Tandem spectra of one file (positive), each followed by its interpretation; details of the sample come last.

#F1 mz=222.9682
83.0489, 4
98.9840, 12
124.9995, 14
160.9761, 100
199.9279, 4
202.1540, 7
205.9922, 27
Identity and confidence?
Ion formula C4H10Cl2O4P+; adduct and structure open. Possibly formed in the source. Elutes at 27.7 min.

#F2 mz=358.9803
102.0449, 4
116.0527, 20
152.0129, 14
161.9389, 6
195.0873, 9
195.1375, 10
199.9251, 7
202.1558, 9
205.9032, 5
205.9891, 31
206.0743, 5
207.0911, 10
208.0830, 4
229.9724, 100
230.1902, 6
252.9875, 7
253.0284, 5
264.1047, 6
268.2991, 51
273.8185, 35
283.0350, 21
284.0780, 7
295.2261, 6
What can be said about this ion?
Not annotated. Elutes at 27.7 min.

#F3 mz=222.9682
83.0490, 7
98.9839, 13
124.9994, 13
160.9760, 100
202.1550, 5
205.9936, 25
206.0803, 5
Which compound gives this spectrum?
Ion formula C4H10Cl2O4P+; adduct and structure open. Possibly formed in the source. Elutes at 27.8 min.

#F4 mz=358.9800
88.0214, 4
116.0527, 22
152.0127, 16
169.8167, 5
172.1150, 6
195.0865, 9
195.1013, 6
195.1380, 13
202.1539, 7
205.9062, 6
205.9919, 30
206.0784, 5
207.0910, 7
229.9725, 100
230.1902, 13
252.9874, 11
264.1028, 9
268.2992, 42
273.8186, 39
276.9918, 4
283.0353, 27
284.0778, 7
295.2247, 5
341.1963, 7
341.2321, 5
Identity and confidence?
Unknown. Elutes at 27.8 min.

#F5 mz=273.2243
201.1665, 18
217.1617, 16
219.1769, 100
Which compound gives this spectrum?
Not annotated. Elutes at 27.9 min.

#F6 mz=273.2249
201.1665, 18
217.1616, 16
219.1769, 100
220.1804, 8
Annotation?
Unassigned. Elutes at 28.2 min.

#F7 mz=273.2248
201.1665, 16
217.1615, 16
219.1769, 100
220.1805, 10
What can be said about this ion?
No annotation. Elutes at 28.3 min.

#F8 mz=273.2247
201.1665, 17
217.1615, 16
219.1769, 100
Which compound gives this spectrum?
Unknown. Elutes at 28.3 min.

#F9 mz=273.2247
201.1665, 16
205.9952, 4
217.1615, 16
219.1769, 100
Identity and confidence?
No annotation. Elutes at 28.6 min.

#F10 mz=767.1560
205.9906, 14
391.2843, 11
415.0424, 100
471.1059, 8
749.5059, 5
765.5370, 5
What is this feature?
Unassigned. Elutes at 29.0 min.

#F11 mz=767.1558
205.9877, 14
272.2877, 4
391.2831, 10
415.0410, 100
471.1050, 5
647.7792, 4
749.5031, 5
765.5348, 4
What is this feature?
Not annotated. Elutes at 29.1 min.

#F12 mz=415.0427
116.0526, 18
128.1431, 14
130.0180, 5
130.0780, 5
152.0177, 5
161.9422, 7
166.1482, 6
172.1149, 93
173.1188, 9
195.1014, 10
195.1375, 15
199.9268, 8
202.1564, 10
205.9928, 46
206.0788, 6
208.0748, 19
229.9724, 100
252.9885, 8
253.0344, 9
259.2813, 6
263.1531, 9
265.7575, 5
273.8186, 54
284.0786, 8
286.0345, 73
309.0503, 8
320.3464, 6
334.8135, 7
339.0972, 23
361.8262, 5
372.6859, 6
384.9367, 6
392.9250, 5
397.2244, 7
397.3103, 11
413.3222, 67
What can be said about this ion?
Unknown. Elutes at 29.1 min.

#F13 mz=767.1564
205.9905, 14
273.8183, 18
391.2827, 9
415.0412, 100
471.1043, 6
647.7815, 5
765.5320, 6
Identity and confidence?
Unassigned. Elutes at 29.2 min.

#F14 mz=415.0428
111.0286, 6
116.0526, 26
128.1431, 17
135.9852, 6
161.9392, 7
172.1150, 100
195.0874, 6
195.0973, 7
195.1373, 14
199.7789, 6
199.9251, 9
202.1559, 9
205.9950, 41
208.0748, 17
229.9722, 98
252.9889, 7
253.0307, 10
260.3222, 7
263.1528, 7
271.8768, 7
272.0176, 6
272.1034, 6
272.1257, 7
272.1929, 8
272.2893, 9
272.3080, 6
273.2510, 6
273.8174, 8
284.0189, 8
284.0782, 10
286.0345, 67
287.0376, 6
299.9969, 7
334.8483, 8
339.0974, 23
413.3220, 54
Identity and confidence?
No confident match or formula. Elutes at 29.2 min.

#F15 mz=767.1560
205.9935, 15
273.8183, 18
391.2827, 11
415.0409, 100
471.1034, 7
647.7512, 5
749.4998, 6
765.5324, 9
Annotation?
Unknown. Elutes at 29.6 min.

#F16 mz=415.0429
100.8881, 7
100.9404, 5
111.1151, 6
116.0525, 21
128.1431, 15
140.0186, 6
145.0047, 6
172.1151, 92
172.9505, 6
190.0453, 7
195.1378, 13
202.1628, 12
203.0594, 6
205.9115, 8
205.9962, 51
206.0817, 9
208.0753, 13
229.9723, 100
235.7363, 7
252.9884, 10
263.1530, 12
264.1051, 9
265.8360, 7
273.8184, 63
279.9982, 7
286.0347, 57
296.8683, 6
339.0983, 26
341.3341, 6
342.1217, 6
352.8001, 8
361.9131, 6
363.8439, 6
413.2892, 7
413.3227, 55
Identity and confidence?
No annotation. Elutes at 30.4 min.

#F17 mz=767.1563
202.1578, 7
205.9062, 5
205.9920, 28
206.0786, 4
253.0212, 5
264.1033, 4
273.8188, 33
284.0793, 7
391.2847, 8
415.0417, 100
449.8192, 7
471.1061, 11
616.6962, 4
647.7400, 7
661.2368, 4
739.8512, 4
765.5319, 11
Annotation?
No annotation. Elutes at 30.8 min.

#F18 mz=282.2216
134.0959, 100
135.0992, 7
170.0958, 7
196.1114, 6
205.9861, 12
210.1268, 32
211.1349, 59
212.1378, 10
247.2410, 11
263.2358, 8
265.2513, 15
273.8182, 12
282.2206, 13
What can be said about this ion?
Ion C20H28N+, likely [M+H]+ of C20H27N; structure open. Likely class: Benzene and substituted derivatives. Elutes at 31.0 min.
Candidates for C20H27N [M+H]+, with the chance of each: 0.32 N-phenyl-4-(2,4,4-trimethylpentan-2-yl)aniline, CC(C)(C)CC(C)(C)c1ccc(Nc2ccccc2)cc1 | 0.04 DBDPA, CC(C)(C)c1ccc(Nc2ccc(C(C)(C)C)cc2)cc1 | 0.64 other
Annotated peaks: 134.0959: C9H12N+ | 170.0958: C12H12N+ | 196.1114: C14H14N+ | 210.1268: C15H16N+ | 211.1349: C15H17N+• | 282.2206: C20H28N+ (precursor)

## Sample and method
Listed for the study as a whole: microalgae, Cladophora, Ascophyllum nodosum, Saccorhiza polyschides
MS platform: LTQ Orbitrap
Strain: CCAP 931-7
Material: microalgal culture extract
Extract: ethyl acetate
Study: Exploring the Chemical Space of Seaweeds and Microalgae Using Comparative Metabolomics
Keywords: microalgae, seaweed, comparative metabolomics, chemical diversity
